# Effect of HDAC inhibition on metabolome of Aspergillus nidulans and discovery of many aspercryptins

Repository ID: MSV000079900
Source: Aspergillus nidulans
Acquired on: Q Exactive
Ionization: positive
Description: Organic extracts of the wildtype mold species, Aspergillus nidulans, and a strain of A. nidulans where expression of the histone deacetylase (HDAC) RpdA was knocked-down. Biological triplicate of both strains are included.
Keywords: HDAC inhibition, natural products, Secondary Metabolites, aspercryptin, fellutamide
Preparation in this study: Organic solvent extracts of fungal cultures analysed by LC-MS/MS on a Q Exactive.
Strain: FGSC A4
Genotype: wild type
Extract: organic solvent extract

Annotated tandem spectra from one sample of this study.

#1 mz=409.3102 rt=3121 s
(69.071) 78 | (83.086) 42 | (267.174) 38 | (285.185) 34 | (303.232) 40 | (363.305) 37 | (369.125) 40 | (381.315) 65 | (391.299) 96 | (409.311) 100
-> The ion is C28H41O2+.
Peaks:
69.071: C5H9+
83.086: C6H11+
267.174: C19H23O+
285.185: C19H25O2+
303.232: C20H31O2+
363.305: C27H39+ (CH2O2 lost)
381.315: C27H41O+ (CO lost)
391.299: C28H39O+ (H2O lost)
409.311: C28H41O2+ (precursor)

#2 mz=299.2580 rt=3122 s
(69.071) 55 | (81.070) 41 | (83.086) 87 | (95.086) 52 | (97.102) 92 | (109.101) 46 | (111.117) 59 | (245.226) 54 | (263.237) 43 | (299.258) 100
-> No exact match. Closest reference: FA 18:2 ([M+H]+ 281.2475), shifted by +18.0106 (+H2O). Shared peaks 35, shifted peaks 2. That gives C18H35O3+. Probably water added: a hydrated form, or a less dehydrated ion of the same compound; the site is not known. The link is tentative.
Peaks:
69.071: C5H9+
81.070: C6H9+
83.086: C6H11+
95.086: C7H11+
97.102: C7H13+
109.101: C8H13+
111.117: C8H15+
245.226: C18H29+ (3 H2O lost)
263.237: C18H31O+ (2 H2O lost)
299.258: C18H35O3+ (precursor)

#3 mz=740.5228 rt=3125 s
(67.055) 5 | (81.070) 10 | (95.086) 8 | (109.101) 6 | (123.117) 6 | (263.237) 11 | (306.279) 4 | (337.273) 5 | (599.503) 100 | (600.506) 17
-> [M+H]+ of PE 36:4, C41H74NO8P (rule-based lipid annotation).
Peaks:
67.055: C5H7+
81.070: C6H9+
95.086: C7H11+
109.101: C8H13+
123.117: C9H15+
263.237: C18H31O+
306.279: C20H36NO+
337.273: C21H37O3+

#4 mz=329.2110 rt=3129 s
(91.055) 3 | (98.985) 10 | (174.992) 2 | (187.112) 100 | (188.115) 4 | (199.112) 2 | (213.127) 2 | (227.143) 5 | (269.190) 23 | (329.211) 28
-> The ion is C21H29O3+.
Peaks:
187.112: C13H15O+
227.143: C16H19O+
269.190: C19H25O+ (C2H4O2 lost)
329.211: C21H29O3+ (precursor)

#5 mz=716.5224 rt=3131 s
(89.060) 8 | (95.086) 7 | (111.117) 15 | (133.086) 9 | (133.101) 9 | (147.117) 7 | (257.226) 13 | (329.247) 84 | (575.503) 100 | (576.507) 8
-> Level 3: PE 34:2 | C39H74NO8P | [M+H]+. Only the total of carbons and double bonds is known.
Peaks:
95.086: C7H11+
111.117: C8H15+
133.101: C10H13+
147.117: C11H15+
257.226: C19H29+
329.247: C22H33O2+
575.503: C37H67O4+

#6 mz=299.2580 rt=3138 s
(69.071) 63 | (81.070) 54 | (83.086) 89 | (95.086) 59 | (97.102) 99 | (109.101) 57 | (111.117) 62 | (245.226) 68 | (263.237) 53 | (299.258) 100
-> The ion is C18H35O3+.
Peaks:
69.071: C5H9+
81.070: C6H9+
83.086: C6H11+
95.086: C7H11+
97.102: C7H13+
109.101: C8H13+
111.117: C8H15+
245.226: C18H29+ (3 H2O lost)
263.237: C18H31O+ (2 H2O lost)
299.258: C18H35O3+ (precursor)

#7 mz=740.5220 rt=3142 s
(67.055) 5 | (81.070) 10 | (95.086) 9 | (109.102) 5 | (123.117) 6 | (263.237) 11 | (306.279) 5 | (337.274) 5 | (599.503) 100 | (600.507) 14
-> PE 36:4, C41H74NO8P, [M+H]+; phosphatidylethanolamine by its class-specific fragments. Sum composition; the individual chains are not resolved.
Peaks:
67.055: C5H7+
81.070: C6H9+
95.086: C7H11+
109.102: C8H13+
123.117: C9H15+
263.237: C18H31O+
306.279: C20H36NO+
337.274: C21H37O3+
599.503: C39H67O4+

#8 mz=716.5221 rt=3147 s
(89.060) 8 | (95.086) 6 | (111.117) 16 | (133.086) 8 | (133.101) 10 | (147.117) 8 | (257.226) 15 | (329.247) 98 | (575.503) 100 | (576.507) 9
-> [M+H]+ of PE 34:2, C39H74NO8P (rule-based lipid annotation).
Peaks:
95.086: C7H11+
111.117: C8H15+
133.101: C10H13+
147.117: C11H15+
257.226: C19H29+
329.247: C22H33O2+
575.503: C37H67O4+

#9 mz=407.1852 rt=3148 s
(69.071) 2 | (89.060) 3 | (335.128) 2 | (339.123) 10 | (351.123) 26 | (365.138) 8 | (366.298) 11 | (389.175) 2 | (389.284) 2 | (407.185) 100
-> Ion C25H27O5+, likely [M+H]+ of C25H26O5; structure open.
Peaks:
69.071: C5H9+
335.128: C21H19O4+ (C4H8O lost)
339.123: C20H19O5+ (C5H8 lost)
351.123: C21H19O5+ (C4H8 lost)
389.175: C25H25O4+ (H2O lost)
407.185: C25H27O5+ (precursor)

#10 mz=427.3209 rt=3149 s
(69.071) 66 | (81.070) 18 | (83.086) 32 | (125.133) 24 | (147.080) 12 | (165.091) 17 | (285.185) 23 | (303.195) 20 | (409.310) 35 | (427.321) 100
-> Ion C28H43O3+, likely [M+H]+ of C28H42O3; structure open.
Structure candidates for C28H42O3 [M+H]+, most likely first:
5,8-Epidioxyergosta-6,9(11),22-trien-3-ol, CC(C)C(C)C=CC(C)C1CCC2C34C=CC5(CC(O)CCC5(C)C3=CCC12C)OO4 (7%)
CC(C)C(C)C=CC(C)C1CCC2C3C(=O)C4OC45CC(O)CCC5(C)C3=CCC12C (6%)
not listed (87%)
Peaks:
69.071: C5H9+
81.070: C6H9+
83.086: C6H11+
125.133: C9H17+
147.080: C10H11O+
165.091: C10H13O2+
285.185: C19H25O2+
303.195: C19H27O3+
409.310: C28H41O2+ (H2O lost)
427.321: C28H43O3+ (precursor)

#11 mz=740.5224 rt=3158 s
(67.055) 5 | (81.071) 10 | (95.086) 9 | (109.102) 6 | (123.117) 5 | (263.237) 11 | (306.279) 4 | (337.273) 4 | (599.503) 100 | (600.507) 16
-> Level 3: PE 36:4 | C41H74NO8P | [M+H]+.
Peaks:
67.055: C5H7+
81.071: C6H9+
95.086: C7H11+
109.102: C8H13+
123.117: C9H15+
263.237: C18H31O+
337.273: C21H37O3+
599.503: C39H67O4+

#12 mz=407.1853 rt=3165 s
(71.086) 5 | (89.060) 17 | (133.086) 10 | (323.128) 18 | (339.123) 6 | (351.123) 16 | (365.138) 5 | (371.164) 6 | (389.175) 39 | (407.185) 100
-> The ion is C25H27O5+.
Peaks:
71.086: C5H11+
323.128: C20H19O4+ (C5H8O lost)
339.123: C20H19O5+ (C5H8 lost)
351.123: C21H19O5+ (C4H8 lost)
371.164: C25H23O3+ (2 H2O lost)
389.175: C25H25O4+ (H2O lost)
407.185: C25H27O5+ (precursor)

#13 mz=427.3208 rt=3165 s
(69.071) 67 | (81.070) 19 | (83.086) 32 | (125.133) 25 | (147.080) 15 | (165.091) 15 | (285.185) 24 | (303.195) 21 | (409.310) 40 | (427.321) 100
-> The ion is C28H43O3+.
Peaks:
69.071: C5H9+
81.070: C6H9+
83.086: C6H11+
125.133: C9H17+
147.080: C10H11O+
165.091: C10H13O2+
285.185: C19H25O2+
303.195: C19H27O3+
409.310: C28H41O2+ (H2O lost)
427.321: C28H43O3+ (precursor)

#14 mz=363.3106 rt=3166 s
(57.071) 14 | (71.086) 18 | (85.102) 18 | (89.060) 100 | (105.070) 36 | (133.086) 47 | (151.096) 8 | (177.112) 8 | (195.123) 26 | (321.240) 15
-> [M+H]+ of C20H42O5. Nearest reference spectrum 3,6,9,12-Tetraoxatetracosan-1-ol, CCCCCCCCCCCCOCCOCCOCCOCCO; the fit is partial, so an isomer is as likely. The spectrum does not place double bonds or branches.
Peaks:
57.071: C4H9+
71.086: C5H11+
85.102: C6H13+
151.096: C6H15O4+
195.123: C8H19O5+

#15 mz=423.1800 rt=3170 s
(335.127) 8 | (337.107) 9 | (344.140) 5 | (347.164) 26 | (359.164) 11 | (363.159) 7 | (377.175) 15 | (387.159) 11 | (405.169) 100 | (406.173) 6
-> Ion C25H27O6+, likely [M+H]+ of C25H26O6; structure open.
Peaks:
337.107: C20H17O5+ (C5H10O lost)
347.164: C23H23O3+ (C2H4O3 lost)
359.164: C24H23O3+ (CH2O2 + H2O lost)
363.159: C23H23O4+ (C2H4O2 lost)
377.175: C24H25O4+ (CH2O2 lost)
387.159: C25H23O4+ (2 H2O lost)
405.169: C25H25O5+ (H2O lost)

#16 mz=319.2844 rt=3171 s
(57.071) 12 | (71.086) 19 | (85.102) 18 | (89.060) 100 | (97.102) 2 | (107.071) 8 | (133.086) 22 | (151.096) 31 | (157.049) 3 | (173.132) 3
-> Putatively Triethylene Glycol Monododecyl Ether (C18H38O4, [M+H]+): CCCCCCCCCCCCOCCOCCOCCO The spectrum does not place double bonds or branches.
Peaks:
57.071: C4H9+
71.086: C5H11+
85.102: C6H13+
97.102: C7H13+
107.071: C4H11O3+
151.096: C6H15O4+

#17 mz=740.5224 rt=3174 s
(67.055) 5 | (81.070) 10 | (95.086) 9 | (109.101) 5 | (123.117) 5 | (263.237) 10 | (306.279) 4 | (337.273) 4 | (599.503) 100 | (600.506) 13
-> [M+H]+ of PE 36:4, C41H74NO8P (rule-based lipid annotation). Only the total of carbons and double bonds is known.
Peaks:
67.055: C5H7+
81.070: C6H9+
95.086: C7H11+
109.101: C8H13+
123.117: C9H15+
263.237: C18H31O+
337.273: C21H37O3+

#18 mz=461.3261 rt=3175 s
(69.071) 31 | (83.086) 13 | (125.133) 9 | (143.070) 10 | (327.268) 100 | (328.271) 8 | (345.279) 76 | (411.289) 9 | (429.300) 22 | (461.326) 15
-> The ion is C28H45O5+.
Peaks:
69.071: C5H9+
83.086: C6H11+
125.133: C9H17+
143.070: C7H11O3+
327.268: C23H35O+
345.279: C23H37O2+
411.289: C27H39O3+ (CH6O2 lost)
429.300: C27H41O4+ (CH4O lost)
461.326: C28H45O5+ (precursor)

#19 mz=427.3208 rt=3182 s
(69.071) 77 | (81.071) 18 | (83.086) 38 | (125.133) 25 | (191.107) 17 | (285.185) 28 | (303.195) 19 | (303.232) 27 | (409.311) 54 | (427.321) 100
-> The ion is C28H43O3+.
Peaks:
69.071: C5H9+
81.071: C6H9+
83.086: C6H11+
125.133: C9H17+
191.107: C12H15O2+
285.185: C19H25O2+
303.195: C19H27O3+
303.232: C20H31O2+
409.311: C28H41O2+ (H2O lost)
427.321: C28H43O3+ (precursor)

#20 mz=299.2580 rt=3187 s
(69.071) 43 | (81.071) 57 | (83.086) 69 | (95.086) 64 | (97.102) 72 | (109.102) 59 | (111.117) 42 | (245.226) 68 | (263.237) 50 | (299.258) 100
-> The ion is C18H35O3+.
Peaks:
69.071: C5H9+
81.071: C6H9+
83.086: C6H11+
95.086: C7H11+
97.102: C7H13+
109.102: C8H13+
111.117: C8H15+
245.226: C18H29+ (3 H2O lost)
263.237: C18H31O+ (2 H2O lost)
299.258: C18H35O3+ (precursor)

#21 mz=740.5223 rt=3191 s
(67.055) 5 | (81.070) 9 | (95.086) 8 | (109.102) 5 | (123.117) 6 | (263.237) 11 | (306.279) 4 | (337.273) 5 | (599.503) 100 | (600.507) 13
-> Lipid: PE 36:4 (C41H74NO8P, [M+H]+). Sum composition; the individual chains are not resolved.
Peaks:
67.055: C5H7+
81.070: C6H9+
95.086: C7H11+
109.102: C8H13+
123.117: C9H15+
263.237: C18H31O+
337.273: C21H37O3+
599.503: C39H67O4+

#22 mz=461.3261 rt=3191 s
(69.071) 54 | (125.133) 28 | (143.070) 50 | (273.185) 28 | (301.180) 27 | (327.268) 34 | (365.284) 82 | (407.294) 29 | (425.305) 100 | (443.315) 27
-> The ion is C28H45O5+.
Peaks:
69.071: C5H9+
125.133: C9H17+
143.070: C7H11O3+
273.185: C18H25O2+
301.180: C19H25O3+
327.268: C23H35O+
365.284: C26H37O+ (C2H8O4 lost)
407.294: C28H39O2+ (3 H2O lost)
425.305: C28H41O3+ (2 H2O lost)
443.315: C28H43O4+ (H2O lost)

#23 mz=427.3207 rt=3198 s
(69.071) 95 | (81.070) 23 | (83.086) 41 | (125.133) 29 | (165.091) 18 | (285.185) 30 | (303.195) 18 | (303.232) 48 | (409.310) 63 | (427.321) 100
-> The ion is C28H43O3+.
Peaks:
69.071: C5H9+
81.070: C6H9+
83.086: C6H11+
125.133: C9H17+
165.091: C10H13O2+
285.185: C19H25O2+
303.195: C19H27O3+
303.232: C20H31O2+
409.310: C28H41O2+ (H2O lost)
427.321: C28H43O3+ (precursor)

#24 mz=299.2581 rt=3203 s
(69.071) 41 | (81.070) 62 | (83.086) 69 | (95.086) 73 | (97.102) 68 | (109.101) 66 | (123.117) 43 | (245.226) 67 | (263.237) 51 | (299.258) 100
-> The ion is C18H35O3+.
Peaks:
69.071: C5H9+
81.070: C6H9+
83.086: C6H11+
95.086: C7H11+
97.102: C7H13+
109.101: C8H13+
123.117: C9H15+
245.226: C18H29+ (3 H2O lost)
263.237: C18H31O+ (2 H2O lost)
299.258: C18H35O3+ (precursor)

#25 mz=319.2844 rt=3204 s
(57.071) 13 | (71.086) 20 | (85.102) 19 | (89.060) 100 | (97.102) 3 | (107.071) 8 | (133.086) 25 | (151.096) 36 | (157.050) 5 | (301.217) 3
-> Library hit: Triethylene Glycol Monododecyl Ether; C18H38O4; [M+H]+; CCCCCCCCCCCCOCCOCCOCCO. Chain, branch and double-bond positions are not determined.
Peaks:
57.071: C4H9+
71.086: C5H11+
85.102: C6H13+
97.102: C7H13+
107.071: C4H11O3+
151.096: C6H15O4+

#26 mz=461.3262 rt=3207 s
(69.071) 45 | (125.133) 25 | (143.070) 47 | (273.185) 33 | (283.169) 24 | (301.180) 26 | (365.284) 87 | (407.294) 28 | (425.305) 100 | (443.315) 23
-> The ion is C28H45O5+.
Peaks:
69.071: C5H9+
125.133: C9H17+
143.070: C7H11O3+
273.185: C18H25O2+
301.180: C19H25O3+
365.284: C26H37O+ (C2H8O4 lost)
407.294: C28H39O2+ (3 H2O lost)
425.305: C28H41O3+ (2 H2O lost)
443.315: C28H43O4+ (H2O lost)

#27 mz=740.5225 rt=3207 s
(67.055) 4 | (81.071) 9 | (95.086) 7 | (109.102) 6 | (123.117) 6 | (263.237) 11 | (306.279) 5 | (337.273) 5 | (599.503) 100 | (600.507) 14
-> Fragments are those of a phosphatidylethanolamine. Mass fits PE 36:4, C41H74NO8P, as [M+H]+.
Peaks:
67.055: C5H7+
81.071: C6H9+
95.086: C7H11+
109.102: C8H13+
123.117: C9H15+
263.237: C18H31O+
306.279: C20H36NO+
599.503: C39H67O4+

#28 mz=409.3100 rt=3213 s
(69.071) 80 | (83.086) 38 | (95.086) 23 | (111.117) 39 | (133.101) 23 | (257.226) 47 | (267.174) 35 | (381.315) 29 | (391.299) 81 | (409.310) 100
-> The ion is C28H41O2+.
Peaks:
69.071: C5H9+
83.086: C6H11+
95.086: C7H11+
111.117: C8H15+
133.101: C10H13+
257.226: C19H29+
267.174: C19H23O+
381.315: C27H41O+ (CO lost)
391.299: C28H39O+ (H2O lost)
409.310: C28H41O2+ (precursor)

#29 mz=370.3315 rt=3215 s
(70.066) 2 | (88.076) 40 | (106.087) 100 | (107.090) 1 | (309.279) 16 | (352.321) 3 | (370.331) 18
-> [M+H]+ of C22H43NO3. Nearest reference: FA 18:1 amide of diethanolamine; the fit is partial.
Peaks:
70.066: C4H8N+
88.076: C4H10NO+
106.087: C4H12NO2+
309.279: C20H37O2+ (C2H7NO lost)
352.321: C22H42NO2+ (H2O lost)
370.331: C22H44NO3+ (precursor)

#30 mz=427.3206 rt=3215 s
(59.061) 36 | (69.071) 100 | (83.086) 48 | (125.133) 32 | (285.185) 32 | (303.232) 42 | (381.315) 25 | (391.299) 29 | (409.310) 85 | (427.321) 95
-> The ion is C28H43O3+.
Peaks:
69.071: C5H9+
83.086: C6H11+
125.133: C9H17+
285.185: C19H25O2+
303.232: C20H31O2+
381.315: C27H41O+ (CH2O2 lost)
391.299: C28H39O+ (2 H2O lost)
409.310: C28H41O2+ (H2O lost)
427.321: C28H43O3+ (precursor)
